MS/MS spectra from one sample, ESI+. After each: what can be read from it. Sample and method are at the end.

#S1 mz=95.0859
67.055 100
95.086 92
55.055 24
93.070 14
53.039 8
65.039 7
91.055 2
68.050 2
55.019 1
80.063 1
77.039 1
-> Composition C7H11+; not identified further. Confidence 1.00. It comes off at 1.7 min.
Peak assignments: 95.086: C7H11+ precursor; 67.055: C5H7+ (loss of C2H4); 65.039: C5H5+ (loss of C2H6); 55.055: C4H7+ (loss of C3H4); 53.039: C4H5+ (loss of C3H6)

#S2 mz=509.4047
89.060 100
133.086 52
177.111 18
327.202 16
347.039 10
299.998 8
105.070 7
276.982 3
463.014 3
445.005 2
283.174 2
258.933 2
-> C27H57O8+; most likely C27H56O8 as [M+H]+. No structure assigned. Confidence 0.95. It comes off at 1.7 min.
Peak assignments: 327.202: C14H31O8+; 105.070: C8H9+
Candidates for C27H56O8 [M+H]+, with the chance of each: CCCCCCCCCCCCCOCCOCCOCCOCCOCCOCCOCCO 0.17; CCCCCCCCCCCC(C)OCCOCCOCCOCCOCCOCCOCCO (in silico) 0.08; CC(C)CCCCCCCCCCOCCOCCOCCOCCOCCOCCOCCO 0.04; not listed 0.71

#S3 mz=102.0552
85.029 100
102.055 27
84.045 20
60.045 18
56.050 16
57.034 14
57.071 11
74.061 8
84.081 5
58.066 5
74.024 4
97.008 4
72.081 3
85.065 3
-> Composition C4H8NO2+; not identified further. Confidence 1.00. It comes off at 1.6 min.
Peak assignments: 102.055: C4H8NO2+ precursor; 85.029: C4H5O2+ (loss of NH3); 84.045: C4H6NO+ (loss of H2O); 74.061: C3H8NO+ (loss of CO); 74.024: C2H4NO2+ (loss of C2H4); 60.045: C2H6NO+ (loss of C2H2O); 58.066: C3H8N+ (loss of CO2); 57.034: C3H5O+ (loss of CH3NO); 56.050: C3H6N+ (loss of CH2O2)

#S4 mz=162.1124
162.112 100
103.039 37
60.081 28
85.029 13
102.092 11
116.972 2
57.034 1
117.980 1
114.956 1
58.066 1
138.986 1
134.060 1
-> Composition C7H16NO3+; not identified further. Confidence 1.00. It comes off at 1.7 min.
Peak assignments: 162.112: C7H16NO3+ precursor; 103.039: C4H7O3+ (loss of C3H9N); 102.092: C5H12NO+ (loss of C2H4O2); 85.029: C4H5O2+ (loss of C3H11NO); 60.081: C3H10N+

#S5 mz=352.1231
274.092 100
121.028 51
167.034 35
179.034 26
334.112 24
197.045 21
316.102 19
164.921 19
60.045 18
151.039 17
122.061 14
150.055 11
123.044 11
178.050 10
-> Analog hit: Aceneuramic acid | CC(=O)NC(C(O)CC(=O)C(=O)O)C(O)C(O)C(O)CO | [M+H]+ | delta +42.0106 | +C2H2O. 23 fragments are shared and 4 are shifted. Formula C13H21NO10, [M+H]+. Suggests an acetyl group added. The formula is firmer than the structure. It comes off at 1.8 min.
Peak assignments: 316.102: C13H18NO8+ (loss of 2 H2O); 274.092: C11H16NO7+ (loss of C2H6O3); 179.034: C9H7O4+; 178.050: C9H8NO3+; 167.034: C8H7O4+; 151.039: C8H7O3+; 150.055: C8H8NO2+; 123.044: C7H7O2+; 122.061: C7H8NO+; 121.028: C7H5O2+; 60.045: C2H6NO+

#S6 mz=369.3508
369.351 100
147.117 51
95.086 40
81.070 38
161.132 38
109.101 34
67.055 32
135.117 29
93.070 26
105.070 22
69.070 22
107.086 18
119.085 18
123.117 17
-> Composition C27H45+; not identified further. Confidence 1.00. It comes off at 2.0 min.
Peak assignments: 369.351: C27H45+ precursor; 161.132: C12H17+; 147.117: C11H15+; 135.117: C10H15+; 123.117: C9H15+; 119.085: C9H11+; 109.101: C8H13+; 107.086: C8H11+; 105.070: C8H9+; 95.086: C7H11+; 93.070: C7H9+; 81.070: C6H9+; 69.070: C5H9+; 67.055: C5H7+

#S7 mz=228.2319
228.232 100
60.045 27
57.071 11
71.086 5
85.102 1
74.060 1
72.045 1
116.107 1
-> C14H30NO+; most likely C14H29NO as [M+H]+. No structure assigned. Confidence 0.93. It comes off at 1.8 min.
Peak assignments: 228.232: C14H30NO+ precursor; 85.102: C6H13+; 71.086: C5H11+; 60.045: C2H6NO+; 57.071: C4H9+
Candidates for C14H29NO [M+H]+, with the chance of each: N-dodecylacetamide, CCCCCCCCCCCCNC(C)=O 0.32; not listed 0.68

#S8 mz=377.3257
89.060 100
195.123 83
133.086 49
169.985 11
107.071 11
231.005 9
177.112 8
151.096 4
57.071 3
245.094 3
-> C21H45O5+; most likely C21H44O5 as [M+H]+. No structure assigned. Confidence 0.97. It comes off at 1.7 min.
Peak assignments: 195.123: C8H19O5+; 107.071: C4H11O3+
Candidates for C21H44O5 [M+H]+, with the chance of each: 2-[2-[2-(2-tridecoxyethoxy)ethoxy]ethoxy]ethanol, CCCCCCCCCCCCCOCCOCCOCCOCCO 0.33; not listed 0.67

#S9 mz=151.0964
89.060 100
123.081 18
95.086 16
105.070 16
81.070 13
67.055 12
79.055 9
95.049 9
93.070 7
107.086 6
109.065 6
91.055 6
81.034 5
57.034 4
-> C6H15O4+; most likely C6H14O4 as [M+H]+. No structure assigned. Confidence 1.00. It comes off at 1.8 min.
Peak assignments: 89.060: C4H9O2+ (loss of C2H6O2); 81.034: C5H5O+ (loss of CH10O3); 79.055: C6H7+ (loss of H8O4); 67.055: C5H7+ (loss of CH8O4); 57.034: C3H5O+ (loss of C3H10O3)
Candidates for C6H14O4 [M+H]+, with the chance of each: Triethylene glycol, OCCOCCOCCO 0.62; not listed 0.38

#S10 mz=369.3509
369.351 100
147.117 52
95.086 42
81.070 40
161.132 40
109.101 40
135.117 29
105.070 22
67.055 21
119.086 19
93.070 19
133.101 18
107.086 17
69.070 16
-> Composition C27H45+; not identified further. Likely class: Steroids and steroid derivatives. Confidence 1.00. It comes off at 1.8 min.
Peak assignments: 369.351: C27H45+ precursor; 161.132: C12H17+; 147.117: C11H15+; 135.117: C10H15+; 119.086: C9H11+; 109.101: C8H13+; 107.086: C8H11+; 105.070: C8H9+; 95.086: C7H11+; 93.070: C7H9+; 81.070: C6H9+; 69.070: C5H9+; 67.055: C5H7+

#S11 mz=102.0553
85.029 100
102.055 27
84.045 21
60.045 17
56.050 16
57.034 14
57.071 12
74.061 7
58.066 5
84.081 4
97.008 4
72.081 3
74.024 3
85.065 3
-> Composition C4H8NO2+; not identified further. Confidence 1.00. It comes off at 1.8 min.
Peak assignments: 102.055: C4H8NO2+ precursor; 85.029: C4H5O2+ (loss of NH3); 84.045: C4H6NO+ (loss of H2O); 74.061: C3H8NO+ (loss of CO); 60.045: C2H6NO+ (loss of C2H2O); 58.066: C3H8N+ (loss of CO2); 57.034: C3H5O+ (loss of CH3NO); 56.050: C3H6N+ (loss of CH2O2)

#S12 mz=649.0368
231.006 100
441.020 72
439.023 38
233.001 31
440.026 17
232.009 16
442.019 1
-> No annotation. It comes off at 1.7 min.

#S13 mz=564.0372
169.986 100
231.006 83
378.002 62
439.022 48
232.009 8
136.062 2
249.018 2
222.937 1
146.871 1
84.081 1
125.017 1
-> Ion C19H11FN7O13+; neutral C19H10FN7O13, RDBE 18; structure open. It comes off at 1.9 min.
Peak assignments: 231.006: C7H4FN2O6+

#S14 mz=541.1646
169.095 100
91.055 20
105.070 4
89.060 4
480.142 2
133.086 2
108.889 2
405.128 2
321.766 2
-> Unknown. It comes off at 1.7 min.

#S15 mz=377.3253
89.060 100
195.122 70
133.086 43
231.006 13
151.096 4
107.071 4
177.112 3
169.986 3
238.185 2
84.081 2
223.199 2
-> C21H45O5+; most likely C21H44O5 as [M+H]+. No structure assigned. Confidence 0.98. It comes off at 1.9 min.
Peak assignments: 195.122: C8H19O5+; 151.096: C6H15O4+; 107.071: C4H11O3+
Candidates for C21H44O5 [M+H]+, with the chance of each: 2-[2-[2-(2-tridecoxyethoxy)ethoxy]ethoxy]ethanol, CCCCCCCCCCCCCOCCOCCOCCOCCO 0.33; not listed 0.67

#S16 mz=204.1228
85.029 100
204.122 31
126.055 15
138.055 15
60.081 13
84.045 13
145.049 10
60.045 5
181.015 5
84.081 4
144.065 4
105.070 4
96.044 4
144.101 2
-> Composition C9H18NO4+; not identified further. Confidence 1.00. It comes off at 1.9 min.
Peak assignments: 204.122: C9H18NO4+ precursor; 145.049: C6H9O4+ (loss of C3H9N); 138.055: C7H8NO2+ (loss of C2H10O2); 126.055: C6H8NO2+ (loss of C3H10O2); 85.029: C4H5O2+; 84.081: C5H10N+; 84.045: C4H6NO+; 60.081: C3H10N+; 60.045: C2H6NO+

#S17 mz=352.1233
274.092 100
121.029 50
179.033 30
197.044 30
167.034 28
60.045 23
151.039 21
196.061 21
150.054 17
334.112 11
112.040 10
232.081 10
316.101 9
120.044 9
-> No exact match. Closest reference: Aceneuramic acid, CC(=O)NC(C(O)CC(=O)C(=O)O)C(O)C(O)C(O)CO ([M+H]+ 310.1133), shifted by +42.0106 (+C2H2O). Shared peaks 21, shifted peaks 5. That gives C13H21NO10 ([M+H]+). The formula is firmer than the structure. It comes off at 1.6 min.
Peak assignments: 274.092: C11H16NO7+ (loss of C2H6O3); 232.081: C9H14NO6+; 179.033: C9H7O4+; 167.034: C8H7O4+; 151.039: C8H7O3+; 150.054: C8H8NO2+; 121.029: C7H5O2+; 120.044: C7H6NO+; 112.040: C5H6NO2+; 60.045: C2H6NO+

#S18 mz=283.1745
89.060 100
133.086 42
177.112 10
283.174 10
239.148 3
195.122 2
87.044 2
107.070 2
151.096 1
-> C12H26O7, seen as [M+H]+. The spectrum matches Hexaethylene glycol, OCCOCCOCCOCCOCCOCCO (MSI level 2). It comes off at 2.0 min.
Peak assignments: 283.174: C12H27O7+ precursor; 239.148: C10H23O6+ (loss of C2H4O); 195.122: C8H19O5+ (*OCCOCCOCCOCCO); 151.096: C6H15O4+ (*OCCOCCOCCO); 89.060: C4H9O2+ (*CCOCCO); 87.044: C4H7O2+

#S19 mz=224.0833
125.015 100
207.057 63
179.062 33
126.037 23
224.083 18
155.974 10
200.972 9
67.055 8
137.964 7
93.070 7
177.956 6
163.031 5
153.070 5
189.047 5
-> Composition C12H15ClNO+; not identified further. Confidence 1.00. It comes off at 1.9 min.
Peak assignments: 224.083: C12H15ClNO+ precursor; 207.057: C12H12ClO+ (loss of NH3); 189.047: C12H10Cl+ (loss of H2O + NH3); 179.062: C11H12Cl+ (loss of CH3NO); 163.031: C10H8Cl+ (loss of C2H7NO); 125.015: C7H6Cl+ (loss of C5H9NO); 93.070: C7H9+; 67.055: C5H7+

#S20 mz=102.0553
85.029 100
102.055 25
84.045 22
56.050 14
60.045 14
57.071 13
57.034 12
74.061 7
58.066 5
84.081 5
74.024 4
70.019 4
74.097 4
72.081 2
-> Composition C4H8NO2+; not identified further. Confidence 1.00. It comes off at 2.0 min.
Peak assignments: 102.055: C4H8NO2+ precursor; 85.029: C4H5O2+ (loss of NH3); 84.045: C4H6NO+ (loss of H2O); 74.061: C3H8NO+ (loss of CO); 74.024: C2H4NO2+ (loss of C2H4); 60.045: C2H6NO+ (loss of C2H2O); 58.066: C3H8N+ (loss of CO2); 57.034: C3H5O+ (loss of CH3NO); 56.050: C3H6N+ (loss of CH2O2)

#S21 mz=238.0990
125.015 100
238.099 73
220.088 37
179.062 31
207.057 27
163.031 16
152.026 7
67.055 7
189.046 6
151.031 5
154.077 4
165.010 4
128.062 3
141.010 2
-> [M+H]+, C13H16ClNO, N(C)C1(c2ccccc2Cl)CCCCC1=O, Ketamine [level 2]. It comes off at 1.8 min.
Peak assignments: 238.099: C13H17ClNO+ precursor; 220.088: C13H15ClN+ (loss of H2O); 207.057: C12H12ClO+ (loss of CH5N); 189.046: C12H10Cl+ (loss of CH7NO); 179.062: C11H12Cl+ (loss of C2H5NO); 165.010: C9H6ClO+ (loss of C4H11N); 163.031: C10H8Cl+ (loss of C3H9NO); 152.026: C8H7ClN+ (loss of C5H10O); 151.031: C9H8Cl+ (loss of C4H9NO); 141.010: C7H6ClO+ (loss of C6H11N); 125.015: C7H6Cl+ chlorobenzyl; 67.055: C5H7+

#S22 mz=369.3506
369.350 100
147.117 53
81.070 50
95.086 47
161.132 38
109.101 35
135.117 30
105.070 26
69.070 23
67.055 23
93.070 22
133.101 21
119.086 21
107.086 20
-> Composition C27H45+; not identified further. Confidence 1.00. It comes off at 1.6 min.
Peak assignments: 369.350: C27H45+ precursor; 161.132: C12H17+; 147.117: C11H15+; 135.117: C10H15+; 119.086: C9H11+; 109.101: C8H13+; 107.086: C8H11+; 105.070: C8H9+; 95.086: C7H11+; 93.070: C7H9+; 81.070: C6H9+; 69.070: C5H9+; 67.055: C5H7+

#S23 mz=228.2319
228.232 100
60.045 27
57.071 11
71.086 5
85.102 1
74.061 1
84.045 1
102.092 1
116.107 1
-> C14H30NO+; most likely C14H29NO as [M+H]+. No structure assigned. Confidence 0.93. It comes off at 2.0 min.
Peak assignments: 228.232: C14H30NO+ precursor; 85.102: C6H13+; 71.086: C5H11+; 60.045: C2H6NO+; 57.071: C4H9+
Candidates for C14H29NO [M+H]+, with the chance of each: N-dodecylacetamide, CCCCCCCCCCCCNC(C)=O 0.32; not listed 0.68

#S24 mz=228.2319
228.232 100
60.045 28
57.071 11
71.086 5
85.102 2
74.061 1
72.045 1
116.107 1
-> C14H30NO+; most likely C14H29NO as [M+H]+. No structure assigned. Confidence 0.93. It comes off at 1.6 min.
Peak assignments: 228.232: C14H30NO+ precursor; 85.102: C6H13+; 71.086: C5H11+; 60.045: C2H6NO+; 57.071: C4H9+
Candidates for C14H29NO [M+H]+, with the chance of each: N-dodecylacetamide, CCCCCCCCCCCCNC(C)=O 0.32; not listed 0.68

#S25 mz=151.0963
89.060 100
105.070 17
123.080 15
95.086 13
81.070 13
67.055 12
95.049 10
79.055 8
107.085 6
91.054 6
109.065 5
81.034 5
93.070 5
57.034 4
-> C6H15O4+; most likely C6H14O4 as [M+H]+. No structure assigned. Confidence 1.00. It comes off at 1.6 min.
Peak assignments: 89.060: C4H9O2+ (loss of C2H6O2); 81.034: C5H5O+ (loss of CH10O3); 79.055: C6H7+ (loss of H8O4); 67.055: C5H7+ (loss of CH8O4); 57.034: C3H5O+ (loss of C3H10O3)
Candidates for C6H14O4 [M+H]+, with the chance of each: Triethylene glycol, OCCOCCOCCO 0.62; not listed 0.38

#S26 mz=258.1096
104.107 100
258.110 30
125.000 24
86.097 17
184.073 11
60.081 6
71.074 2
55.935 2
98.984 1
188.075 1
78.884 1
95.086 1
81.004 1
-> Not annotated. It comes off at 1.8 min.

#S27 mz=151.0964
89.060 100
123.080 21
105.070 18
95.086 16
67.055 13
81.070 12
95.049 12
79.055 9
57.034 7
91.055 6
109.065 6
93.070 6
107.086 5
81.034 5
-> C6H15O4+; most likely C6H14O4 as [M+H]+. No structure assigned. Confidence 1.00. It comes off at 2.0 min.
Peak assignments: 89.060: C4H9O2+ (loss of C2H6O2); 81.034: C5H5O+ (loss of CH10O3); 79.055: C6H7+ (loss of H8O4); 67.055: C5H7+ (loss of CH8O4); 57.034: C3H5O+ (loss of C3H10O3)
Candidates for C6H14O4 [M+H]+, with the chance of each: Triethylene glycol, OCCOCCOCCO 0.62; not listed 0.38

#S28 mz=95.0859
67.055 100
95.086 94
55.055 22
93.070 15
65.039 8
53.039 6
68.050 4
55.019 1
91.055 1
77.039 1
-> Composition C7H11+; not identified further. Confidence 1.00. It comes off at 1.6 min.
Peak assignments: 95.086: C7H11+ precursor; 67.055: C5H7+ (loss of C2H4); 65.039: C5H5+ (loss of C2H6); 55.055: C4H7+ (loss of C3H4); 53.039: C4H5+ (loss of C3H6)

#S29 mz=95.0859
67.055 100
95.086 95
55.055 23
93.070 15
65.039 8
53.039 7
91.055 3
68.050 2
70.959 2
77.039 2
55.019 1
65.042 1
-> Composition C7H11+; not identified further. Confidence 1.00. It comes off at 1.9 min.
Peak assignments: 95.086: C7H11+ precursor; 67.055: C5H7+ (loss of C2H4); 65.039: C5H5+ (loss of C2H6); 55.055: C4H7+ (loss of C3H4); 53.039: C4H5+ (loss of C3H6)

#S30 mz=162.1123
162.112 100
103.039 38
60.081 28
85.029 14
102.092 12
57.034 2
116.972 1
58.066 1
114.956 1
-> Composition C7H16NO3+; not identified further. Confidence 1.00. It comes off at 1.6 min.
Peak assignments: 162.112: C7H16NO3+ precursor; 103.039: C4H7O3+ (loss of C3H9N); 102.092: C5H12NO+ (loss of C2H4O2); 85.029: C4H5O2+ (loss of C3H11NO); 60.081: C3H10N+

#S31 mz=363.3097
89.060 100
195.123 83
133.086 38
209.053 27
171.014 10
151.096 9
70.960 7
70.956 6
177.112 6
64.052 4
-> C20H43O5+; most likely C20H42O5 as [M+H]+. No structure assigned. Likely class: Organooxygen compounds. Confidence 0.96. It comes off at 1.6 min.
Peak assignments: 195.123: C8H19O5+; 151.096: C6H15O4+
Candidates for C20H42O5 [M+H]+, with the chance of each: 3,6,9,12-Tetraoxatetracosan-1-ol, CCCCCCCCCCCCOCCOCCOCCOCCO 0.30; 2-[2-[2-(2-dodecan-2-yloxyethoxy)ethoxy]ethoxy]ethanol, CCCCCCCCCCC(C)OCCOCCOCCOCCO 0.08; not listed 0.62

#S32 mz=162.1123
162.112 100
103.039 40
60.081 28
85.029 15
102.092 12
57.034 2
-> Composition C7H16NO3+; not identified further. Confidence 1.00. It comes off at 1.9 min.
Peak assignments: 162.112: C7H16NO3+ precursor; 103.039: C4H7O3+ (loss of C3H9N); 102.092: C5H12NO+ (loss of C2H4O2); 85.029: C4H5O2+ (loss of C3H11NO); 60.081: C3H10N+; 57.034: C3H5O+

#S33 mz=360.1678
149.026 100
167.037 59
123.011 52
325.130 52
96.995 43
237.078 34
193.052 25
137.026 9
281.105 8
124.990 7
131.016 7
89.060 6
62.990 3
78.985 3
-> No annotation. It comes off at 2.0 min.

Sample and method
Source: Mus musculus
Instrument: q-exactive plus
Treatment: uninfected control
Material: left ventricle, outer wall
Health: healthy control
Title: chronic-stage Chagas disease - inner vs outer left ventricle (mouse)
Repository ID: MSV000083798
